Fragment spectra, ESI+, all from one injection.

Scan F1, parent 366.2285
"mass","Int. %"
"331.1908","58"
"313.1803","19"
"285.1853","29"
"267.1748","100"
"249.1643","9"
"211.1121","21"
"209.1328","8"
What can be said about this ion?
Likely formula C20H28O5 ([M+NH4]+, ion C20H32NO5+). Likely class: Prenol lipids. Eluted at 190 s.
Fragment ions: 331.1908: C20H27O4+ | 313.1803: C20H25O3+ | 285.1853: C19H25O2+ | 267.1748: C19H23O+ | 249.1643: C19H21+

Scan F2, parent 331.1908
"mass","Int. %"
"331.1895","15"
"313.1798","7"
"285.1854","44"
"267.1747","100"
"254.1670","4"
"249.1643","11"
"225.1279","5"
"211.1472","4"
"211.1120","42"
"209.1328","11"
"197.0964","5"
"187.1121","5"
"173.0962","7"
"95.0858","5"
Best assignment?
Composition C20H27O4+; not identified further. Likely class: Prenol lipids. Eluted at 193 s.
Fragment ions: 331.1895: C20H27O4+ precursor | 313.1798: C20H25O3+ | 285.1854: C19H25O2+ | 267.1747: C19H23O+ | 249.1643: C19H21+ | 225.1279: C16H17O+ | 211.1120: C15H15O+ | 209.1328: C16H17+ | 197.0964: C14H13O+ | 187.1121: C13H15O+ | 173.0962: C12H13O+ | 95.0858: C7H11+

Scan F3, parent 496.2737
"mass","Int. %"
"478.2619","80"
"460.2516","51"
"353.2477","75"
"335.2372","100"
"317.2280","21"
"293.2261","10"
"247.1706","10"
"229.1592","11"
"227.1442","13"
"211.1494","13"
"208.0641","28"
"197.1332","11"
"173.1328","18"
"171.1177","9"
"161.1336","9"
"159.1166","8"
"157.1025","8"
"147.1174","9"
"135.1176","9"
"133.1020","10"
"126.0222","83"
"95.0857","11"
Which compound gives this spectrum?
Composition C26H42NO6S+; not identified further. Likely class: Steroids and steroid derivatives. Eluted at 194 s.
Fragment ions: 478.2619: C26H40NO5S+ | 460.2516: C26H38NO4S+ | 353.2477: C24H33O2+ | 335.2372: C24H31O+ | 317.2280: C24H29+ | 293.2261: C22H29+ | 247.1706: C16H23O2+ | 229.1592: C16H21O+ | 227.1442: C16H19O+ | 211.1494: C16H19+ | 208.0641: C7H14NO4S+ | 197.1332: C15H17+ | 173.1328: C13H17+ | 171.1177: C13H15+ | 161.1336: C12H17+ | 159.1166: C12H15+ | 147.1174: C11H15+ | 135.1176: C10H15+ | 133.1020: C10H13+ | 126.0222: C2H8NO3S+ | 95.0857: C7H11+

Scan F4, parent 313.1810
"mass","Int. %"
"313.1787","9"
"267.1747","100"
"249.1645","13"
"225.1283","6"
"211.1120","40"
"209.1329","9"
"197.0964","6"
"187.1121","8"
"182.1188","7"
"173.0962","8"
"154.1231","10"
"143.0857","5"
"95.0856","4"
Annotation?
Composition C20H25O3+; not identified further. Eluted at 190 s.
Fragment ions: 313.1787: C20H25O3+ precursor | 267.1747: C19H23O+ | 249.1645: C19H21+ | 225.1283: C16H17O+ | 211.1120: C15H15O+ | 209.1329: C16H17+ | 197.0964: C14H13O+ | 187.1121: C13H15O+ | 173.0962: C12H13O+ | 143.0857: C11H11+ | 95.0856: C7H11+

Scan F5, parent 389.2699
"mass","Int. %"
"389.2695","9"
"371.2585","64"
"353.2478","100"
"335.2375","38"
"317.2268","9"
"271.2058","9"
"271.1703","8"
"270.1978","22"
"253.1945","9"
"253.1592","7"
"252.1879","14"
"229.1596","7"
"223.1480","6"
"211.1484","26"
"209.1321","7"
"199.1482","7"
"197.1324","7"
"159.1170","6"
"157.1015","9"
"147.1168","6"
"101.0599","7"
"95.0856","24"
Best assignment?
Composition C24H37O4+; not identified further. Likely class: Steroids and steroid derivatives. Eluted at 198 s.
Fragment ions: 389.2695: C24H37O4+ precursor | 371.2585: C24H35O3+ | 353.2478: C24H33O2+ | 335.2375: C24H31O+ | 317.2268: C24H29+ | 271.2058: C19H27O+ | 271.1703: C18H23O2+ | 270.1978: C19H26O+• | 253.1945: C19H25+ | 252.1879: C19H24+• | 229.1596: C16H21O+ | 211.1484: C16H19+ | 209.1321: C16H17+ | 199.1482: C15H19+ | 197.1324: C15H17+ | 159.1170: C12H15+ | 157.1015: C12H13+ | 147.1168: C11H15+ | 101.0599: C5H9O2+ | 95.0856: C7H11+

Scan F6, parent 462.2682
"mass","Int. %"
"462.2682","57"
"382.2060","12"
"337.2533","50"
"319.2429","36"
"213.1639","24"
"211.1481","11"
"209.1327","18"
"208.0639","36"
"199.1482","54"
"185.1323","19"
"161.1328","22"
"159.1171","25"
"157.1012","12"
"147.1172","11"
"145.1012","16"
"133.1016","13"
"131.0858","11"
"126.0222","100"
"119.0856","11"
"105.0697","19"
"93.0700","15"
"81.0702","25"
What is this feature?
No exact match. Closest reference: Taurocholic acid, CC(CCC(=O)NCCS(=O)(=O)O)C1CCC2C3C(O)CC4CC(O)CCC4(C)C3CC(O)C12C ([M+H-2H2O]+ 480.2778), shifted by -18.0106 (-H2O). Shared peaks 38, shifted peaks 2. That gives C26H40NO4S+. The link is tentative. Eluted at 188 s.
Fragment ions: 462.2682: C26H40NO4S+ precursor | 337.2533: C24H33O+ | 319.2429: C24H31+ | 213.1639: C16H21+ | 211.1481: C16H19+ | 209.1327: C16H17+ | 208.0639: C7H14NO4S+ | 199.1482: C15H19+ | 185.1323: C14H17+ | 161.1328: C12H17+ | 159.1171: C12H15+ | 157.1012: C12H13+ | 147.1172: C11H15+ | 145.1012: C11H13+ | 133.1016: C10H13+ | 131.0858: C10H11+ | 126.0222: C2H8NO3S+ | 119.0856: C9H11+ | 105.0697: C8H9+ | 93.0700: C7H9+ | 81.0702: C6H9+

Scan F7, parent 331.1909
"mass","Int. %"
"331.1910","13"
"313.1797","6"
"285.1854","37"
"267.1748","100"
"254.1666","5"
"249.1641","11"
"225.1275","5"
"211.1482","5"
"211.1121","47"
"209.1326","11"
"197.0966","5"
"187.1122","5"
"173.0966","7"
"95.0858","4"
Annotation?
Composition C20H27O4+; not identified further. Likely class: Prenol lipids. Eluted at 188 s.
Fragment ions: 331.1910: C20H27O4+ precursor | 313.1797: C20H25O3+ | 285.1854: C19H25O2+ | 267.1748: C19H23O+ | 249.1641: C19H21+ | 225.1275: C16H17O+ | 211.1482: C16H19+ | 211.1121: C15H15O+ | 209.1326: C16H17+ | 197.0966: C14H13O+ | 187.1122: C13H15O+ | 173.0966: C12H13O+ | 95.0858: C7H11+

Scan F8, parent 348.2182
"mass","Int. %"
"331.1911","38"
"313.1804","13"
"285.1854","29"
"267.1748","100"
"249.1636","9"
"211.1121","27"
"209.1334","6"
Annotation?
Likely formula C20H26O4 ([M+NH4]+, ion C20H30NO4+). Eluted at 181 s.
Fragment ions: 331.1911: C20H27O4+ | 313.1804: C20H25O3+ | 285.1854: C19H25O2+ | 267.1748: C19H23O+ | 249.1636: C19H21+
Ranked candidates for C20H26O4 [M+NH4]+: C=C(CO)c1ccc2c(c1)C(O)CC1C(C)(C(=O)O)CCCC21C: 7% | 15-Hydroxy-7-oxodehydroabietic acid, CC(C)(O)c1ccc2c(c1)C(=O)CC1C(C)(C(=O)O)CCCC21C: 3% | other: 90%

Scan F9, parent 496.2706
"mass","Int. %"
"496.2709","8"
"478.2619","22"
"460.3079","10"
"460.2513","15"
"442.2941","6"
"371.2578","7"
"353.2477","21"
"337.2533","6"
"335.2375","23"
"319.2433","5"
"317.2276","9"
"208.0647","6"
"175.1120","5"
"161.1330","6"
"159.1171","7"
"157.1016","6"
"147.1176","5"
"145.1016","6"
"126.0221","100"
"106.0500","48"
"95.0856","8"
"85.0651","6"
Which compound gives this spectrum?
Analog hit: taurohyocholic acid | CC(CCC(=O)NCCS(=O)(=O)O)C1CCC2C3C(O)C(O)C4CC(O)CCC4(C)C3CCC12C | [M+H-H2O]+ | delta -2.0157 | -H2. (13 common, 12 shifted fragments) Ion formula C26H42NO6S+. Treat the relationship as a lead only. Eluted at 188 s.
Fragment ions: 496.2709: C26H42NO6S+ precursor | 478.2619: C26H40NO5S+ | 460.2513: C26H38NO4S+ | 353.2477: C24H33O2+ | 337.2533: C24H33O+ | 335.2375: C24H31O+ | 319.2433: C24H31+ | 317.2276: C24H29+ | 208.0647: C7H14NO4S+ | 175.1120: C12H15O+ | 161.1330: C12H17+ | 159.1171: C12H15+ | 157.1016: C12H13+ | 147.1176: C11H15+ | 145.1016: C11H13+ | 126.0221: C2H8NO3S+ | 95.0856: C7H11+ | 85.0651: C5H9O+

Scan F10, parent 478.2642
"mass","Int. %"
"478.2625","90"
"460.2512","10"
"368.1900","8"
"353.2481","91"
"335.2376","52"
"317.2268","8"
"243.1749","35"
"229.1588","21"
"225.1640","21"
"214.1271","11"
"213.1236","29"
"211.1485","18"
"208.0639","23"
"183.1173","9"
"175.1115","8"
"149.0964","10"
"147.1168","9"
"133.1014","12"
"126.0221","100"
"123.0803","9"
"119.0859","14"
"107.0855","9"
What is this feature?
Composition C26H40NO5S+; not identified further. Likely class: Steroids and steroid derivatives. May be an in-source fragment of F9. Eluted at 185 s.
Fragment ions: 478.2625: C26H40NO5S+ precursor | 460.2512: C26H38NO4S+ | 368.1900: C19H30NO4S+ | 353.2481: C24H33O2+ | 335.2376: C24H31O+ | 317.2268: C24H29+ | 243.1749: C17H23O+ | 229.1588: C16H21O+ | 225.1640: C17H21+ | 211.1485: C16H19+ | 208.0639: C7H14NO4S+ | 183.1173: C14H15+ | 175.1115: C12H15O+ | 149.0964: C10H13O+ | 147.1168: C11H15+ | 133.1014: C10H13+ | 126.0221: C2H8NO3S+ | 123.0803: C8H11O+ | 119.0859: C9H11+ | 107.0855: C8H11+

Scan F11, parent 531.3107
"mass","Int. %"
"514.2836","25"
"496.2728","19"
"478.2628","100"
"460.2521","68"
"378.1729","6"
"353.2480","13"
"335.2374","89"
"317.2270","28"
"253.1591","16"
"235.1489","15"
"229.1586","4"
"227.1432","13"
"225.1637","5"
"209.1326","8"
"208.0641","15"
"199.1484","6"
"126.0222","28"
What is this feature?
Likely formula C26H43NO7S ([M+NH4]+, ion C26H47N2O7S+). Eluted at 198 s.
Fragment ions: 514.2836: C26H44NO7S+ | 496.2728: C26H42NO6S+ | 478.2628: C26H40NO5S+ | 460.2521: C26H38NO4S+ | 229.1586: C16H21O+ | 227.1432: C16H19O+ | 225.1637: C17H21+ | 208.0641: C7H14NO4S+ | 199.1484: C15H19+ | 126.0222: C2H8NO3S+
Ranked candidates for C26H43NO7S [M+NH4]+: 7-oxo-taurodeoxycholate, CC(CCC(=O)NCCS(=O)(=O)O)C1CCC2C3C(=O)CC4CC(O)CCC4(C)C3CC(O)C12C: 44% | other: 56%

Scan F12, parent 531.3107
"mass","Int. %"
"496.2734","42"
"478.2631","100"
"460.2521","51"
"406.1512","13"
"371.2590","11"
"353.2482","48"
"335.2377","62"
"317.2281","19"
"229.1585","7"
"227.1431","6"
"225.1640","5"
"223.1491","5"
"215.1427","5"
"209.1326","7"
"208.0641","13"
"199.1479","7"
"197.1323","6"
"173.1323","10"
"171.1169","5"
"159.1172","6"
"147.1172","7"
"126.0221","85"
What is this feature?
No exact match. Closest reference: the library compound, CC(CCC(=O)O)C1CCC2C3C(O)CC4CC(NCCS(=O)(=O)O)CCC4(C)C3CC(O)C12C ([M+NH4]+ 533.3255), shifted by -2.0157 (-H2). 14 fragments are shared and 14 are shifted. Ion C26H47N2O7S+, neutral C26H43NO7S. The link is tentative. Eluted at 193 s.
Fragment ions: 496.2734: C26H42NO6S+ | 478.2631: C26H40NO5S+ | 460.2521: C26H38NO4S+ | 317.2281: C24H29+ | 227.1431: C16H19O+ | 225.1640: C17H21+ | 223.1491: C17H19+ | 199.1479: C15H19+ | 197.1323: C15H17+ | 173.1323: C13H17+ | 171.1169: C13H15+ | 159.1172: C12H15+ | 147.1172: C11H15+ | 126.0221: C2H8NO3S+

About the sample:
Species: Mus musculus
MS platform: Q Exactive
Study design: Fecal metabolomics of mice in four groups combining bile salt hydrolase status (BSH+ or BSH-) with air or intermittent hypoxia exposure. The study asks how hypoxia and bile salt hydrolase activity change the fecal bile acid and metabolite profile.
Sample metadata: material: feces
Project: IHCair BSH mouse fecal QE
